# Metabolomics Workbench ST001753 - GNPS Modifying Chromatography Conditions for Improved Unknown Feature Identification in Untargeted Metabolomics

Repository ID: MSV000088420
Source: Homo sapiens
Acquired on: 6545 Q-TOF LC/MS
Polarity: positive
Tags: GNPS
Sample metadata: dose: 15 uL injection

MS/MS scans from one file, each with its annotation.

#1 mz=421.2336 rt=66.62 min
{141.088 | 1; 146.982 | 27 C2H5NaO4P+; 173.078 | 2; 202.866 | 1; 203.045 | 6 C6H13NaO4P+; 217.957 | 1; 221.055 | 9 C6H15NaO5P+; 261.893 | 1; 277.197 | 1; 287.167 | 1; 321.143 | 41 C12H27NaO6P+ loss of C6H12O; 322.146 | 3; 350.267 | 1; 360.769 | 1; 421.232 | 100 C18H39NaO7P+ (precursor)}
Result: Ion C18H39NaO7P+, likely [M+Na]+ of C18H39O7P; structure open. (p = 0.98).
Candidates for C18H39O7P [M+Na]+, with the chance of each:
0.17 Tri(butoxyethyl)phosphate, CCCCOCCOP(=O)(OCCOCCCC)OCCOCCCC
0.83 other

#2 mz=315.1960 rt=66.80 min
{43.055 | 100 C3H7+; 57.069 | 20 C4H9+; 71.086 | 73 C5H11+; 81.069 | 19 C6H9+; 83.047 | 19; 85.066 | 19 C5H9O+; 93.060 | 21; 95.086 | 28 C7H11+; 117.069 | 32 C9H9+ loss of C11H18O3; 121.065 | 23 C8H9O+ loss of C12H18O2; 143.084 | 25; 145.065 | 29 C10H9O+ loss of C10H18O2; 149.059 | 18 C9H9O2+ loss of C11H18O; 149.134 | 30; 151.112 | 25 C10H15O+ loss of C10H12O2; 157.101 | 18 C12H13+ loss of C8H14O3; 177.126 | 23 C12H17O+ loss of C8H10O2; 185.094 | 32; 199.111 | 28 C14H15O+ loss of C6H12O2; 202.133 | 17; 205.103 | 34; 207.027 | 25; 209.027 | 19; 227.115 | 34; 255.112 | 18; 255.171 | 16; 269.185 | 22; 315.196 | 22 C20H27O3+ (precursor)}
Result: Composition C20H27O3+; not identified further. (p = 0.97).
Candidates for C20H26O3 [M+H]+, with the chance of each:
0.07 CC(=O)OC1CC(=O)C=C2C=CC3C(CCC4(C)CCCC34)C21
0.06 CC(=O)OC1CCC2C3C=CC4=CC(=O)CCC4C3CCC12C
0.03 CC(=O)OC1CC2C(=CC1=O)C=CC1C2CCC2(C)CCCC12
0.84 other

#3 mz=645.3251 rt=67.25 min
{139.145 | 1; 179.066 | 3; 295.108 | 5; 331.154 | 5 C19H23O5+; 332.151 | 2; 334.153 | 2; 335.150 | 1; 349.165 | 5 C19H25O6+; 367.160 | 2; 451.274 | 5; 462.207 | 2; 469.291 | 60 C27H42NaO5+ loss of C6H8O6; 470.293 | 9; 472.967 | 1; 494.231 | 4; 511.291 | 3 C27H43O9+ loss of C6H7NaO2; 581.237 | 10; 582.238 | 3; 613.025 | 1; 613.262 | 2; 627.397 | 3; 645.323 | 100 C33H50NaO11+ (precursor)}
Result: Ion C33H50NaO11+, likely [M+Na]+ of C33H50O11; structure open. (p = 0.91)

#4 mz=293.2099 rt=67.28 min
{55.054 | 27 C4H7+; 57.070 | 15 C4H9+; 67.054 | 76 C5H7+; 69.070 | 25 C5H9+; 79.054 | 16 C6H7+; 81.070 | 100 C6H9+; 83.085 | 9 C6H11+; 91.054 | 19 C7H7+; 93.070 | 24 C7H9+; 95.085 | 53 C7H11+ loss of C11H18O3; 105.070 | 8 C8H9+ loss of C10H20O3; 107.085 | 28 C8H11+ loss of C10H18O3; 109.065 | 18 C7H9O+ loss of C11H20O2; 109.101 | 16 C8H13+ loss of C10H16O3; 117.069 | 18; 119.085 | 13 C9H11+ loss of C9H18O3; 121.064 | 9 C8H9O+ loss of C10H20O2; 121.103 | 18; 133.101 | 19 C10H13+ loss of C8H16O3; 135.080 | 15 C9H11O+ loss of C9H18O2; 135.116 | 21 C10H15+ loss of C8H14O3; 145.102 | 9 C11H13+ loss of C7H16O3; 147.116 | 15 C11H15+ loss of C7H14O3; 161.132 | 10 C12H17+ loss of C6H12O3; 163.112 | 8 C11H15O+ loss of C7H14O2; 173.132 | 16 C13H17+ loss of C5H12O3; 191.141 | 11; 247.206 | 16 C17H27O+ loss of CH2O2}
Result: Composition C18H29O3+; not identified further. (p = 1.00)

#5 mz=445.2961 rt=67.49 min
{99.044 | 3; 107.086 | 4; 109.101 | 3; 121.100 | 5 C9H13+; 127.040 | 3; 147.116 | 6 C11H15+; 157.101 | 5 C12H13+; 159.116 | 4; 171.116 | 2; 175.112 | 2; 197.132 | 2; 253.195 | 36 C19H25+ loss of C8H16O5; 271.205 | 100 C19H27O+ loss of C8H14O4; 272.208 | 5; 399.290 | 2; 409.271 | 3; 427.283 | 5 C27H39O4+ loss of H2O; 445.295 | 13 C27H41O5+ (precursor)}
Result: Composition C27H41O5+; not identified further. Class: Steroids and steroid derivatives. (p = 1.00)

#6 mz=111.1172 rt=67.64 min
{41.039 | 100 C3H5+ loss of C5H10; 43.055 | 11 C3H7+ loss of C5H8; 53.039 | 3; 55.054 | 36 C4H7+ loss of C4H8; 57.070 | 4; 69.070 | 23 C5H9+ loss of C3H6; 69.983 | 3}
Result: Composition C8H15+; not identified further. (p = 1.00)

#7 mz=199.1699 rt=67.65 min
{41.039 | 15 C3H5+ loss of C9H18O2; 43.055 | 43 C3H7+ loss of C9H16O2; 55.054 | 31 C4H7+ loss of C8H16O2; 57.070 | 7 C4H9+ loss of C8H14O2; 69.070 | 100 C5H9+ loss of C7H14O2; 83.085 | 5 C6H11+ loss of C6H12O2; 111.117 | 8 C8H15+ loss of C4H8O2}
Result: Composition C12H23O2+; not identified further. (p = 1.00).
Candidates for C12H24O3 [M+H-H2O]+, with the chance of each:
0.11 CC(C)C(=O)OCC(C)(C)C(O)C(C)C
0.89 other

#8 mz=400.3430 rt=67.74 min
{57.070 | 2; 60.081 | 16 C3H10N+; 85.029 | 100 C4H5O2+; 144.102 | 3; 239.237 | 4 C16H31O+ loss of C7H15NO3; 341.268 | 12 C20H37O4+ loss of C3H9N; 400.342 | 72 C23H46NO4+ (precursor)}
Result: Composition C23H46NO4+; not identified further. Class: Fatty Acyls. (p = 1.00)

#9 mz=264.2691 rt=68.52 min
{43.055 | 4 C3H7+; 53.038 | 1; 55.054 | 3 C4H7+; 57.071 | 2; 67.054 | 6 C5H7+ loss of C13H27N; 69.069 | 2 C5H9+ loss of C13H25N; 70.064 | 1; 77.039 | 1; 79.055 | 9 C6H7+ loss of C12H27N; 81.057 | 2; 81.069 | 3; 82.066 | 40 C5H8N+ loss of C13H26; 93.070 | 6 C7H9+ loss of C11H25N; 94.065 | 1; 95.072 | 1; 95.087 | 2; 96.080 | 15 C6H10N+ loss of C12H24; 102.946 | 1; 107.085 | 3 C8H11+ loss of C10H23N; 109.087 | 2; 110.098 | 1; 121.101 | 4 C9H13+ loss of C9H21N; 123.117 | 1; 157.874 | 6; 172.862 | 1; 201.865 | 3; 262.251 | 3; 264.268 | 100 C18H34N+ (precursor)}
Result: Composition C18H34N+; not identified further. (p = 0.96)

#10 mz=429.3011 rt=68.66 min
{81.070 | 11 C6H9+; 83.086 | 16 C6H11+; 95.086 | 32 C7H11+; 109.102 | 14 C8H13+; 119.087 | 13; 121.100 | 13 C9H13+; 123.116 | 20 C9H15+; 133.100 | 11; 135.117 | 13 C10H15+; 147.116 | 31 C11H15+; 149.133 | 23 C11H17+; 159.115 | 10; 161.133 | 13 C12H17+; 163.147 | 14 C12H19+; 175.147 | 19 C13H19+; 189.162 | 18; 203.179 | 16 C15H23+; 215.178 | 19 C16H23+; 243.209 | 17; 257.225 | 26; 267.160 | 12 C15H23O4+ loss of C12H18; 319.191 | 10 C19H27O4+ loss of C8H14; 339.301 | 11; 353.247 | 22 C24H33O2+ loss of C3H8O2; 385.310 | 29 C26H41O2+ loss of CO2; 393.280 | 13 C27H37O2+ loss of 2 H2O; 411.288 | 22 C27H39O3+ loss of H2O; 429.298 | 100 C27H41O4+ (precursor)}
Result: Composition C27H41O4+; not identified further. Class: Steroids and steroid derivatives. (p = 0.98)

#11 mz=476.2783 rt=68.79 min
{44.050 | 100 C2H6N+; 62.060 | 29 C2H8NO+; 67.054 | 5 C5H7+; 81.068 | 2; 92.057 | 2; 109.099 | 2; 121.100 | 2; 145.099 | 2; 155.010 | 4; 163.148 | 2; 165.086 | 2; 198.050 | 3; 233.221 | 2; 243.208 | 2; 261.221 | 3; 304.261 | 9; 317.244 | 3; 318.247 | 2; 335.257 | 59 C21H35O3+ loss of C2H8NO4P; 336.261 | 9; 444.510 | 2; 458.265 | 3}
Result: Level 3: LPE 18:3 | C23H42NO7P | [M+H]+.

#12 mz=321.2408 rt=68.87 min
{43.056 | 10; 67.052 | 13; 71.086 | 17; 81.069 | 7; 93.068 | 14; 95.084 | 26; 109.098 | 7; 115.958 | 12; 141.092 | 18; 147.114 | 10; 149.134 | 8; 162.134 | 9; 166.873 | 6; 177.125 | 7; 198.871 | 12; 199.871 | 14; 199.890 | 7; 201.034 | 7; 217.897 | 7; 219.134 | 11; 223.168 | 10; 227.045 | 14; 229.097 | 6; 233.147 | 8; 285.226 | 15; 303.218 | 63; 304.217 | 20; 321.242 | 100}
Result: Unknown.

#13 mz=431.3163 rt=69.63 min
{81.070 | 9 C6H9+; 95.086 | 9 C7H11+; 97.064 | 52 C6H9O+; 97.100 | 10; 109.065 | 7; 109.101 | 11 C8H13+; 121.064 | 9; 133.101 | 7 C10H13+; 145.100 | 7; 147.116 | 6 C11H15+; 159.116 | 7 C12H15+; 161.095 | 7; 173.133 | 8 C13H17+; 177.127 | 34 C12H17O+; 184.072 | 21; 189.126 | 8; 199.148 | 6; 213.162 | 7; 269.190 | 21 C19H25O+ loss of C8H18O3; 271.206 | 12 C19H27O+ loss of C8H16O3; 297.220 | 18 C21H29O+ loss of C6H14O3; 317.246 | 7 C21H33O2+ loss of C6H10O2; 367.299 | 34 C26H39O+ loss of CH2O2 + H2O; 377.282 | 26; 395.293 | 100 C27H39O2+ loss of 2 H2O; 396.298 | 7; 413.303 | 34 C27H41O3+ loss of H2O; 431.314 | 47 C27H43O4+ (precursor)}
Result: C27H42O4, [M+H]+: CC(CCCC(C)C1CCC2C3C(O)CC4=CC(=O)CCC4(C)C3CCC12C)C(=O)O or an isomer (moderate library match). Could also be CC(CCCC(C)C1CCC2C3C(O)C=C4CC(=O)CCC4(C)C3CCC12C)C(=O)O.

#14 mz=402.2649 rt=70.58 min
{158.096 | 5 C11H12N+; 159.104 | 13 C11H13N+•; 172.110 | 3; 217.114 | 1; 270.187 | 2; 287.188 | 20 C18H25NO2+•; 288.195 | 7 C18H26NO2+ loss of C6H10O2; 300.195 | 3 C19H26NO2+ loss of C5H10O2; 338.247 | 2; 356.258 | 59 C23H34NO2+ loss of CH2O2; 357.260 | 6; 384.251 | 4; 402.263 | 100 C24H36NO4+ (precursor)}
Result: Ion C24H36NO4+, likely [M+H]+ of C24H35NO4; structure open. Class: Carboxylic acids and derivatives. (p = 0.97)

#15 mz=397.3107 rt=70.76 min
{55.056 | 9; 57.035 | 9; 67.054 | 9 C5H7+; 69.070 | 11 C5H9+; 81.070 | 38 C6H9+; 93.069 | 15; 95.086 | 10 C7H11+; 97.100 | 8; 105.069 | 14 C8H9+; 107.085 | 19 C8H11+; 109.100 | 17 C8H13+; 119.083 | 8; 131.086 | 10 C10H11+; 133.100 | 24 C10H13+; 135.115 | 19; 145.101 | 50 C11H13+; 147.116 | 28 C11H15+; 159.116 | 75 C12H15+; 161.131 | 16; 175.146 | 18; 185.132 | 12 C14H17+; 187.147 | 14 C14H19+; 199.144 | 11; 213.159 | 13; 241.193 | 15; 249.180 | 10; 275.197 | 8; 397.310 | 100 C27H41O2+ (precursor)}
Result: Composition C27H41O2+; not identified further. (p = 1.00).
Candidates, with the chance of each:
0.22 3beta,7alpha-Dihydroxy-5-cholestenoate, CC(CCCC(C)C1CCC2C3C(O)C=C4CC(O)CCC4(C)C3CCC12C)C(=O)O as [M+H-2H2O]+
0.04 CC(CCCC(C)C1CCC2C3C=CC4=CC(O)CCC4(C)C3CCC12C)C(=O)O as [M+H-H2O]+
0.04 3beta,4beta-dihydroxycholest-5-en-26-oate, CC(CCCC(C)C1CCC2C3CC=C4C(O)C(O)CCC4(C)C3CCC12C)C(=O)O as [M+H-2H2O]+
0.70 other

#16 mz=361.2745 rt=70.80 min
{43.018 | 14 C2H3O+; 43.055 | 21 C3H7+; 55.054 | 36 C4H7+; 57.034 | 64 C3H5O+; 57.070 | 17 C4H9+; 67.055 | 86 C5H7+; 69.070 | 43 C5H9+; 79.054 | 64 C6H7+; 81.070 | 91 C6H9+; 83.085 | 21 C6H11+; 91.054 | 70 C7H7+; 93.069 | 100 C7H9+; 95.085 | 84 C7H11+; 97.065 | 19 C6H9O+; 105.070 | 52 C8H9+; 107.085 | 44 C8H11+; 117.070 | 33 C9H9+; 119.085 | 72 C9H11+; 121.101 | 32 C9H13+; 129.055 | 44 C6H9O3+; 131.086 | 35 C10H11+; 133.101 | 52 C10H13+; 135.117 | 17 C10H15+; 145.101 | 22 C11H13+; 147.115 | 12; 161.132 | 17 C12H17+; 171.117 | 13 C13H15+ loss of C10H22O3; 203.179 | 33 C15H23+ loss of C8H14O3}
Result: Composition C23H37O3+; not identified further. (p = 1.00)

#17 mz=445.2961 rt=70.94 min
{99.044 | 2; 109.101 | 4 C8H13+; 121.101 | 5 C9H13+; 147.117 | 3; 157.100 | 5 C12H13+; 159.117 | 4 C12H15+; 171.116 | 2; 253.195 | 34 C19H25+ loss of C8H16O5; 254.198 | 3; 271.206 | 100 C19H27O+ loss of C8H14O4; 272.208 | 8; 399.290 | 2; 409.273 | 3; 427.284 | 4; 445.294 | 12 C27H41O5+ (precursor)}
Result: Composition C27H41O5+; not identified further. Class: Steroids and steroid derivatives. (p = 1.00)

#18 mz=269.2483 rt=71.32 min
{41.039 | 14 C3H5+; 43.018 | 6 C2H3O+; 43.055 | 30 C3H7+; 55.055 | 39 C4H7+; 57.070 | 52 C4H9+; 67.054 | 21 C5H7+; 69.070 | 100 C5H9+; 71.086 | 35 C5H11+ loss of C12H22O2; 79.054 | 12 C6H7+ loss of C11H26O2; 81.070 | 23 C6H9+ loss of C11H24O2; 83.086 | 72 C6H11+ loss of C11H22O2; 93.070 | 28 C7H9+ loss of C10H24O2; 95.085 | 26 C7H11+ loss of C10H22O2; 97.065 | 15 C6H9O+ loss of C11H24O; 97.101 | 71 C7H13+ loss of C10H20O2; 107.085 | 33 C8H11+ loss of C9H22O2; 109.101 | 11 C8H13+ loss of C9H20O2; 111.115 | 6; 121.102 | 39 C9H13+ loss of C8H20O2; 123.116 | 10 C9H15+ loss of C8H18O2; 125.097 | 8 C8H13O+ loss of C9H20O; 135.116 | 41 C10H15+ loss of C7H18O2; 137.130 | 6; 139.110 | 8; 149.132 | 30; 163.149 | 7; 219.209 | 14; 251.237 | 7 C17H31O+ loss of H2O}
Result: Composition C17H33O2+; not identified further. (p = 1.00).
Candidates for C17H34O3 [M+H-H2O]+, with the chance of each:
0.07 methyl 7-hydroxyhexadecanoate, CCCCCCCCCC(O)CCCCCC(=O)OC
0.07 methyl 10-hydroxyhexadecanoate, CCCCCCC(O)CCCCCCCCC(=O)OC
0.06 methyl 8-hydroxyhexadecanoate, CCCCCCCCC(O)CCCCCCC(=O)OC
0.05 methyl 6-hydroxyhexadecanoate, CCCCCCCCCCC(O)CCCCC(=O)OC
0.03 methyl 9-hydroxyhexadecanoate, CCCCCCCC(O)CCCCCCCC(=O)OC
0.72 other

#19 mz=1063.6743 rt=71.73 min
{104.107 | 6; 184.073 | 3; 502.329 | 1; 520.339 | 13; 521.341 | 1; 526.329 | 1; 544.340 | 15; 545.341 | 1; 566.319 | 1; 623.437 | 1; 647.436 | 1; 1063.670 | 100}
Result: No annotation.

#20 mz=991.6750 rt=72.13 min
{58.908 | 1; 104.105 | 1; 184.073 | 26 C5H15NO4P+; 198.088 | 1; 313.271 | 1; 478.326 | 1; 496.339 | 26 C24H51NO7P+; 497.344 | 2; 510.348 | 1; 518.324 | 1; 680.401 | 1; 763.961 | 1; 971.040 | 1; 985.762 | 1; 989.712 | 1; 991.669 | 100 C48H101N2O14P2+ (precursor)}
Result: Composition C48H101N2O14P2+; not identified further. (p = 0.98)
